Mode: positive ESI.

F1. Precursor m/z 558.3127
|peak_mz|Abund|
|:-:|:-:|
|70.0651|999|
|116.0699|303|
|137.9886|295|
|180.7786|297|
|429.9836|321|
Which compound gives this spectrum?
Unknown. Elutes at 4.3 min. Collision energy 50.

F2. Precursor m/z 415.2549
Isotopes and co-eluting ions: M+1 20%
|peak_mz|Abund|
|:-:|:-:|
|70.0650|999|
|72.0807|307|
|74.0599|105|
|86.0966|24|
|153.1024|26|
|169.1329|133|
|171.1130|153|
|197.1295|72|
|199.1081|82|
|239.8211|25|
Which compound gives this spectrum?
Ion C19H35N4O6+, likely [M+H]+ of C19H34N4O6; structure open. Elutes at 4.3 min. Collision energy 50.
Possible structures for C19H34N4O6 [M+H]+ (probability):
- CC(C)C(NC(=O)C(NC(=O)C1CCCN1C(=O)C(N)C(C)O)C(C)C)C(=O)O (in silico): 21%
- not listed: 79%
Annotated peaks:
- 70.0650: C4H8N+
- 72.0807: C4H10N+
- 74.0599: C3H8NO+
- 169.1329: C9H17N2O+
- 171.1130: C8H15N2O2+
- 199.1081: C9H15N2O3+

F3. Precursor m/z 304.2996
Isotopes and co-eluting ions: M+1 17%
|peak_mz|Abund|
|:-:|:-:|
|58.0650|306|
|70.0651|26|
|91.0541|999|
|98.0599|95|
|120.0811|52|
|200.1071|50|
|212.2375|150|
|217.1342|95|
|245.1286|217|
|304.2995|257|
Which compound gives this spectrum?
[M]+ of C21H38N: Benzododecinium, CCCCCCCCCCCC[N+](C)(C)Cc1ccccc1, or an isomer much like it. Class: Benzene and substituted derivatives. Elutes at 4.3 min. Collision energy 50.
Possible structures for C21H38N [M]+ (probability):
- Benzododecinium, CCCCCCCCCCCC[N+](C)(C)Cc1ccccc1: 98%
- not listed: 2%
Annotated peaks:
- 58.0650: C3H8N+
- 91.0541: C7H7+
- 120.0811: C8H10N+
- 212.2375: C14H30N+ (C7H8 lost)
- 304.2995: C21H38N+ (precursor)

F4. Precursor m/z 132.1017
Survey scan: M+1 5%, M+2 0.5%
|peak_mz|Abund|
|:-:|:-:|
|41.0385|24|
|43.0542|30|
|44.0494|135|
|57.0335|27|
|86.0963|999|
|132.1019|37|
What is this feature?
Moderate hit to Leucine, NC(CC(C)C)C(=O)O; C6H13NO2 as [M+H]+. The formula is firmer than the structure. Alternative with the same formula: Norleucine (CCCCC(N)C(=O)O). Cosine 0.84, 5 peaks. Elutes at 4.3 min. Collision energy 50.
Annotated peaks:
- 41.0385: C3H5+ (C3H9NO2 lost)
- 43.0542: C3H7+ (C3H7NO2 lost)
- 44.0494: C2H6N+ (C4H8O2 lost)
- 86.0963: C5H12N+ (CH2O2 lost)
- 132.1019: C6H14NO2+ (precursor)

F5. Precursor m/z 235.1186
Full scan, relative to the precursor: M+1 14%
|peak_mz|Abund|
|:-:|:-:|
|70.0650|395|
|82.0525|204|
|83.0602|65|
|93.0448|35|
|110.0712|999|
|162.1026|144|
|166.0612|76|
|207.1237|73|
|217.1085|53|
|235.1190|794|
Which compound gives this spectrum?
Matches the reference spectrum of Cyclo(his-pro). Formula C11H14N4O2, ion [M+H]+, structure O=C1NC(Cc2cnc[nH]2)C(=O)N2CCCC12. Regioisomers cannot be ruled out by MS2. Elutes at 4.3 min. Collision energy 50.
Annotated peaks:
- 70.0650: C4H8N+
- 83.0602: C4H7N2+
- 93.0448: C5H5N2+
- 110.0712: C5H8N3+
- 162.1026: C9H12N3+ (C2H3NO2 lost)
- 166.0612: C7H8N3O2+ (C4H7N lost)
- 207.1237: C10H15N4O+ (CO lost)
- 217.1085: C11H13N4O+ (H2O lost)
- 235.1190: C11H15N4O2+ (precursor)

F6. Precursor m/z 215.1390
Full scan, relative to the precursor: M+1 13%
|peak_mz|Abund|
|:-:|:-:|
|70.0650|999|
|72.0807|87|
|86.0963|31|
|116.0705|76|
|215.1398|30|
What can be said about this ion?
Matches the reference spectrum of H-Pro-Val-OH. Formula C10H18N2O3, ion [M+H]+, structure CC(C)C(NC(=O)C1CCCN1)C(=O)O. Elutes at 4.3 min. Collision energy 50.
Annotated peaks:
- 70.0650: C4H8N+ pyrrolinium (proline/pyrrolidine immonium)
- 72.0807: C4H10N+ valine immonium
- 86.0963: C5H12N+
- 116.0705: C5H10NO2+ (C5H9NO lost)
- 215.1398: C10H19N2O3+ (precursor)

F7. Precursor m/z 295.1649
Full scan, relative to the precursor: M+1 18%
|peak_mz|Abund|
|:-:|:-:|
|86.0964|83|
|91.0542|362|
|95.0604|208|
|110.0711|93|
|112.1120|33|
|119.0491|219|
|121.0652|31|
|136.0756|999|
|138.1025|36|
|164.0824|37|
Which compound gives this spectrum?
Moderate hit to H-Tyr-Ile-OH, CCC(C)C(NC(=O)C(N)Cc1ccc(O)cc1)C(=O)O; C15H22N2O4 as [M+H]+. The formula is firmer than the structure. Ambiguous: H-Tyr-Leu-OH (CC(C)CC(NC(=O)C(N)Cc1ccc(O)cc1)C(=O)O) fits too. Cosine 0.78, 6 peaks. Elutes at 4.3 min. Collision energy 50.
Annotated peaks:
- 86.0964: C5H12N+
- 91.0542: C7H7+
- 119.0491: C8H7O+
- 121.0652: C8H9O+
- 136.0756: C8H10NO+

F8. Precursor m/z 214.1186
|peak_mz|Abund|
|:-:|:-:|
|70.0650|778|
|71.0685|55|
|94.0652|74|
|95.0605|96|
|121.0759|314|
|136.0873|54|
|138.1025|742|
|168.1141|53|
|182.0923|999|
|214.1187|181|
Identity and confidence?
Ion C9H16N3O3+, likely [M+H]+ of C9H15N3O3; structure open. Elutes at 4.3 min. Collision energy 50.
Annotated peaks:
- 70.0650: C4H8N+
- 94.0652: C6H8N+
- 95.0605: C5H7N2+
- 121.0759: C7H9N2+ (C2H7NO3 lost)
- 136.0873: C7H10N3+ (C2H6O3 lost)
- 138.1025: C7H12N3+ (C2H4O3 lost)
- 182.0923: C8H12N3O2+ (CH4O lost)
- 214.1187: C9H16N3O3+ (precursor)

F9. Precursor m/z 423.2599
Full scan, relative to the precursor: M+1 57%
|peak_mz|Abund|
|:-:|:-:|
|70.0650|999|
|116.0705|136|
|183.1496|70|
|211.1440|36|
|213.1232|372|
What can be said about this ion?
Unassigned. Elutes at 4.3 min. Collision energy 50.

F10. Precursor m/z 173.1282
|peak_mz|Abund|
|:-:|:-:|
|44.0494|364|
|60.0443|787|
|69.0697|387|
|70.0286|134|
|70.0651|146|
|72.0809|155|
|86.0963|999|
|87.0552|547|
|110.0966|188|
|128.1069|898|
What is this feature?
The ion is C8H17N2O2+. Elutes at 4.3 min. Collision energy 50.
Annotated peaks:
- 44.0494: C2H6N+
- 60.0443: C2H6NO+
- 69.0697: C5H9+
- 70.0286: C3H4NO+
- 70.0651: C4H8N+
- 72.0809: C4H10N+
- 86.0963: C5H12N+ (C3H5NO2 lost)
- 87.0552: C3H7N2O+ (C5H10O lost)
- 110.0966: C7H12N+ (CH5NO2 lost)
- 128.1069: C7H14NO+ (CH3NO lost)

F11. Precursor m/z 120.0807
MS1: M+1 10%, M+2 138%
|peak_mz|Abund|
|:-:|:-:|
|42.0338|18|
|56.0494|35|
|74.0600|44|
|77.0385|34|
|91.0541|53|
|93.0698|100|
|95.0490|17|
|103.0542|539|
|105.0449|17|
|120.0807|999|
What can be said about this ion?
The ion is C8H10N+. Possibly formed in the source. Elutes at 4.3 min. Collision energy 50.
Annotated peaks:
- 56.0494: C3H6N+ (C5H4 lost)
- 77.0385: C6H5+ (C2H5N lost)
- 91.0541: C7H7+ (CH3N lost)
- 93.0698: C7H9+ (HCN lost)
- 103.0542: C8H7+ (NH3 lost)
- 120.0807: C8H10N+ (precursor)

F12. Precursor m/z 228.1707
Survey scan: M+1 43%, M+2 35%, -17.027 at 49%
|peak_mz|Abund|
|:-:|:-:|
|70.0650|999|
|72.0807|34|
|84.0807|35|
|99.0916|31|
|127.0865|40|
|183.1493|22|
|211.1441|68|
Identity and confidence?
No confident match or formula. Elutes at 4.3 min. Collision energy 50.

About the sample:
Sample origin: Escherichia coli
Acquired on: Thermo Orbitrap Exploris 240
Strain: clinical isolate
Time: 4 h
Dose: 4x MIC
Material: culture supernatant
Study: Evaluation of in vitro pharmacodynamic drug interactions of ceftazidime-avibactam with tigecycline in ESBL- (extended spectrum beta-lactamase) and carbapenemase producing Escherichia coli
